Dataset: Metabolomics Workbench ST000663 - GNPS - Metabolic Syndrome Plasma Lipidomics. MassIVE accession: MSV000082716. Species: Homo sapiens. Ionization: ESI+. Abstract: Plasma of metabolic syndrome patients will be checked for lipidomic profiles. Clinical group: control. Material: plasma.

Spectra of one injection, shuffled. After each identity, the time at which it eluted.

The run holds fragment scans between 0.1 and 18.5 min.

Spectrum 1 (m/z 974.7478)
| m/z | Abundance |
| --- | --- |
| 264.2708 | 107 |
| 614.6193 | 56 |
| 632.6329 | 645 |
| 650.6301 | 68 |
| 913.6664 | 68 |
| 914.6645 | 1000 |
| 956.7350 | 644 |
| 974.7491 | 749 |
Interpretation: C54H104NO13+; most likely C54H103NO13 as [M+H]+. No structure assigned. Class: Sphingolipids. Estimated probability 0.98. Observed at 491 s.
Annotated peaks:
264.2708 = C18H34N+
632.6329 = C42H82NO2+
914.6645 = C51H94O13+•
956.7350 = C54H102NO12+
974.7491 = C54H104NO13+ (precursor)

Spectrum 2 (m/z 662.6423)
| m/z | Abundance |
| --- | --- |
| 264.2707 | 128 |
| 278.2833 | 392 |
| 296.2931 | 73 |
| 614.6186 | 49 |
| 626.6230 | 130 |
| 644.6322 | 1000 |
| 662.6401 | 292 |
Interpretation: Composition C43H84NO3+; not identified further. Class: Sphingolipids. Estimated probability 1.00. Observed at 521 s.
Annotated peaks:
264.2707 = C18H34N+
278.2833 = C19H36N+
296.2931 = C19H38NO+
626.6230 = C43H80NO+
644.6322 = C43H82NO2+
662.6401 = C43H84NO3+ (precursor)

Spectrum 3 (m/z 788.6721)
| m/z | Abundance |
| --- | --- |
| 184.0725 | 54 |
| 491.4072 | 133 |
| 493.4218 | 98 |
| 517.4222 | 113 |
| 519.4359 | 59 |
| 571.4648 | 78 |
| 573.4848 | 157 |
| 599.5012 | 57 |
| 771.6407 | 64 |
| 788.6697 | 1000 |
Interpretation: Precursor ion composition C49H90NO6+; no structure assigned. Observed at 566 s.
Annotated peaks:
184.0725 = C9H12O4+•
491.4072 = C31H55O4+
517.4222 = C33H57O4+
573.4848 = C37H65O4+
599.5012 = C39H67O4+
788.6697 = C49H90NO6+ (precursor)

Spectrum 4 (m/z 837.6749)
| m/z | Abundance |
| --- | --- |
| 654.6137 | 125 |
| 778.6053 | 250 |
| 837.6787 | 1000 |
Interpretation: Lipid SM 42:1;O2 (C47H95N2O6P, [M+Na]+); chains and positions are not fixed. Estimated probability 0.94. Observed at 493 s.
Annotated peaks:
778.6053 = C44H86NNaO6P+
837.6787 = C47H95N2NaO6P+ (precursor)

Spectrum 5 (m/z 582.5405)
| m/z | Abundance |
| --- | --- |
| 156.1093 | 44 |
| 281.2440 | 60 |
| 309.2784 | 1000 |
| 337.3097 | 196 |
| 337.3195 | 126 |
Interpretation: C36H72NO4+; most likely C36H68O4 as [M+NH4]+. No structure assigned. Estimated probability 0.96. Observed at 545 s.
Annotated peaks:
309.2784 = C20H37O2+
337.3097 = C22H41O2+

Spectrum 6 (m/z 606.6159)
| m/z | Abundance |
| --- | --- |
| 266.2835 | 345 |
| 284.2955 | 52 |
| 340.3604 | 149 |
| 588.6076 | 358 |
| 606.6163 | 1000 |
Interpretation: Composition C40H80NO2+; not identified further. Class: Sphingolipids. Estimated probability 1.00. Observed at 517 s.
Annotated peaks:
266.2835 = C18H36N+
284.2955 = C18H38NO+
340.3604 = C22H46NO+
588.6076 = C40H78NO+
606.6163 = C40H80NO2+ (precursor)

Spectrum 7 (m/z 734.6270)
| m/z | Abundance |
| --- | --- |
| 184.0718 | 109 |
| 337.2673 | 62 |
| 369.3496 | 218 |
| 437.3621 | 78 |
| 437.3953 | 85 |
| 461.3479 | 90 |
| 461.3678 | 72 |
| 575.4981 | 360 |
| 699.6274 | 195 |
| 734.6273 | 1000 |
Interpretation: Formula only (level 4): ion C45H84NO6+; adduct uncertain. Observed at 552 s.
Annotated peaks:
369.3496 = C27H45+
437.3621 = C27H49O4+
461.3479 = C28H47NO4+•
734.6273 = C45H84NO6+ (precursor)

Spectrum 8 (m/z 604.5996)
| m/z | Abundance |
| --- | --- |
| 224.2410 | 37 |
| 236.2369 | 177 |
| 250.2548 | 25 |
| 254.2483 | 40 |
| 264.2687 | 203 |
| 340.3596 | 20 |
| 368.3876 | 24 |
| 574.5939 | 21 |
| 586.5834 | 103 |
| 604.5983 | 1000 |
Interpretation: Composition C40H78NO2+; not identified further. Class: Sphingolipids. Estimated probability 0.99. Observed at 512 s.
Annotated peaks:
236.2369 = C16H30N+
250.2548 = C17H32N+
254.2483 = C16H32NO+
264.2687 = C18H34N+
340.3596 = C22H46NO+
368.3876 = C24H50NO+
574.5939 = C39H76NO+
604.5983 = C40H78NO2+ (precursor)

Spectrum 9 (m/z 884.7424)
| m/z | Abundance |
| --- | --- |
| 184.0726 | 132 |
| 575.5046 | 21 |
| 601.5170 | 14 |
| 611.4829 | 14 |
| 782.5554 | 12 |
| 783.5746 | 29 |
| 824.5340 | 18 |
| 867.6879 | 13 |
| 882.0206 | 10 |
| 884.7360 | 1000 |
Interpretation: Level 3: PC O-44:2 | C52H102NO7P | [M+H]+. Sum composition; the individual chains are not resolved. Observed at 550 s.
Annotated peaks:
184.0726 = C5H15NO4P+
575.5046 = C37H67O4+
611.4829 = C36H68O5P+

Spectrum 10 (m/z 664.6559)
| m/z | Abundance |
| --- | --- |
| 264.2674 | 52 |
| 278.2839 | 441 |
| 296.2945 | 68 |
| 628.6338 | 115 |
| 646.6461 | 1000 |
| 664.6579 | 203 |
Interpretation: C43H86NO3+; most likely C43H85NO3 as [M+H]+. No structure assigned. Class: Sphingolipids. Estimated probability 0.99. Observed at 543 s.
Annotated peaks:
264.2674 = C18H34N+
278.2839 = C19H36N+
296.2945 = C19H38NO+
646.6461 = C43H84NO2+
664.6579 = C43H86NO3+ (precursor)

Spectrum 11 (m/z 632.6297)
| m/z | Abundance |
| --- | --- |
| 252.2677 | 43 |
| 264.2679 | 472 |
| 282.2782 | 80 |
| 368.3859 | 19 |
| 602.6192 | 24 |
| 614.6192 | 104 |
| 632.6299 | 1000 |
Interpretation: Composition C42H82NO2+; not identified further. Class: Sphingolipids. Estimated probability 1.00. Observed at 536 s.
Annotated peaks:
252.2677 = C17H34N+
264.2679 = C18H34N+
282.2782 = C18H36NO+
632.6299 = C42H82NO2+ (precursor)

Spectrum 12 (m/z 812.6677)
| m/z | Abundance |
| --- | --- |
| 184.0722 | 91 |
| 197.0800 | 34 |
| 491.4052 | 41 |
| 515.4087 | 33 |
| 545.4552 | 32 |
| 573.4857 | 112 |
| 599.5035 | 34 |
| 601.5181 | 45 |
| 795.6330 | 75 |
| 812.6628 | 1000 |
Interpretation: Formula only (level 4): ion C51H90NO6+; adduct uncertain. Observed at 564 s.
Annotated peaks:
184.0722 = C9H12O4+•
197.0800 = C10H13O4+
515.4087 = C33H55O4+
545.4552 = C35H61O4+
573.4857 = C37H65O4+
599.5035 = C39H67O4+
601.5181 = C39H69O4+

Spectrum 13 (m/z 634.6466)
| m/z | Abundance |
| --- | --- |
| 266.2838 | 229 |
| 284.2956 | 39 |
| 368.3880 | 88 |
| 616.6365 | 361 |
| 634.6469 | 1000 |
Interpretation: Composition C42H84NO2+; not identified further. Estimated probability 1.00. Observed at 543 s.
Annotated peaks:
266.2838 = C18H36N+
284.2956 = C18H38NO+
368.3880 = C24H50NO+
616.6365 = C42H82NO+
634.6469 = C42H84NO2+ (precursor)

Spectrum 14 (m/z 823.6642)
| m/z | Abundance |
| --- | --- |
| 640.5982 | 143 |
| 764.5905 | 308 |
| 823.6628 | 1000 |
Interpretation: Lipid SM 41:1;O2 (C46H93N2O6P, [M+Na]+); chains and positions are not fixed. Estimated probability 0.95. Observed at 480 s.
Annotated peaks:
764.5905 = C43H84NNaO6P+
823.6628 = C46H93N2NaO6P+ (precursor)

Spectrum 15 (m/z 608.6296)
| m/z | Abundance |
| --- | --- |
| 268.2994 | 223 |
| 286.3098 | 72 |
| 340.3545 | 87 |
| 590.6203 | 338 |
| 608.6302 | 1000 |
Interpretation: C40H82NO2+; most likely C40H81NO2 as [M+H]+. No structure assigned. Class: Fatty Acyls. Estimated probability 1.00. Observed at 538 s.
Ranked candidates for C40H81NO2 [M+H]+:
N-[(2S,3R)-3-hydroxyoctadecan-2-yl]docosanamide, CCCCCCCCCCCCCCCCCCCCCC(=O)NC(C)C(O)CCCCCCCCCCCCCCC 30%
CCCCCCCCCCCCCCCCCCCCCC(=O)NC(CO)CCCCCCCCCCCCCCCC (in silico) 5%
none of these 65%
Annotated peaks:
268.2994 = C18H38N+
286.3098 = C18H40NO+
590.6203 = C40H80NO+
608.6302 = C40H82NO2+ (precursor)

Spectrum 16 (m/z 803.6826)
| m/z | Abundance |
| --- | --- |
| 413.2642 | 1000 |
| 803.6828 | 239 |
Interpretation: Composition C49H91N2O6+; not identified further. Another ion of the same compound would help confirm this. Estimated probability 0.95. Observed at 564 s.
Annotated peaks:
413.2642 = C21H37N2O6+
803.6828 = C49H91N2O6+ (precursor)

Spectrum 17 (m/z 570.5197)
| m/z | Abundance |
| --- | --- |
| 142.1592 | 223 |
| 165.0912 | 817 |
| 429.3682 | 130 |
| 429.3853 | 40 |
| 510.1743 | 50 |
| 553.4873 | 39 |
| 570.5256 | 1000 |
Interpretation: Composition C38H68NO2+; not identified further. Estimated probability 0.94. Observed at 558 s.
Annotated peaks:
142.1592 = C9H20N+
165.0912 = C10H13O2+
570.5256 = C38H68NO2+ (precursor)

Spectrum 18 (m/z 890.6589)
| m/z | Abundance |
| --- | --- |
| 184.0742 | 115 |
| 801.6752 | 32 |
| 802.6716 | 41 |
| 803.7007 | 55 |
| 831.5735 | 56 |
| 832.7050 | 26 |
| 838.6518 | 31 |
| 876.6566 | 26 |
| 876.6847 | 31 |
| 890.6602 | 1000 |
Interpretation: Lipid: PC 44:6 (C52H92NO8P, [M+H]+). Observed at 476 s.
Annotated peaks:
184.0742 = C5H15NO4P+
801.6752 = C50H92NO4P+•
890.6602 = C52H93NO8P+ (precursor)

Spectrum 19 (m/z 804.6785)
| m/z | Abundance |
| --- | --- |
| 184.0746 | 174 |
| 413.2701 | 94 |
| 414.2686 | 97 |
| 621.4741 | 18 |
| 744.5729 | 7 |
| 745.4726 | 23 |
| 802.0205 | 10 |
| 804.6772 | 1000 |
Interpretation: Level 3: PC O-38:0 | C46H94NO7P | [M+H]+. Sum composition; the individual chains are not resolved. Observed at 518 s.
